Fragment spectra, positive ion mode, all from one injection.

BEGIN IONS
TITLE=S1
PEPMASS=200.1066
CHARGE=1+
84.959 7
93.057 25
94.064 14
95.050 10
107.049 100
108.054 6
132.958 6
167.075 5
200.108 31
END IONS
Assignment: Ion C13H14NO+, likely [M+H]+ of C13H13NO; structure open. Confidence 0.98. Observed at 1.1 min.
Peak assignments: 94.064: C6H8N+; 95.050: C6H7O+; 107.049: C7H7O+ (loss of C6H7N); 200.108: C13H14NO+ (precursor)

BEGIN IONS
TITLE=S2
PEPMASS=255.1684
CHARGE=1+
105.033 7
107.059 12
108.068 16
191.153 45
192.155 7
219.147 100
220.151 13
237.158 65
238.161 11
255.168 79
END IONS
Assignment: Ion C13H23N2O3+, likely [M+H]+ of C13H22N2O3; structure open. Likely class: Hydroxy acids and derivatives. Confidence 0.98. Observed at 2.5 min.
Peak assignments: 105.033: C7H5O+; 107.059: C6H7N2+; 191.153: C12H19N2+ (loss of CH2O2 + H2O); 219.147: C13H19N2O+ (loss of 2 H2O); 237.158: C13H21N2O2+ (loss of H2O)

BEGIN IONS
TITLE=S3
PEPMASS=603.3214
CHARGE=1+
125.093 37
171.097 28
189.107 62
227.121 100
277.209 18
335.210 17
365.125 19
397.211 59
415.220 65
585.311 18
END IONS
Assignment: Level 4: C29H40F2N8O4 | [M+H]+. Observed at 5.8 min.
Peak assignments: 171.097: C10H13F2+; 585.311: C29H39F2N8O3+ (loss of H2O)

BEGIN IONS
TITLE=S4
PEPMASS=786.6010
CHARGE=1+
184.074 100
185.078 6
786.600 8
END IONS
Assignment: The ion is C44H85NO8P+. Likely class: Glycerophospholipids. Confidence 1.00. Observed at 9.7 min.

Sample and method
Sample origin: Homo sapiens
MS platform: maXis
Preparation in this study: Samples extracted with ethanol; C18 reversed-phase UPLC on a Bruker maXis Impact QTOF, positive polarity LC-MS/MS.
Material: oral cavity swab
Clinical group: healthy late preterm infant
Method: C18 RP-UPLC maXis Impact positive mode
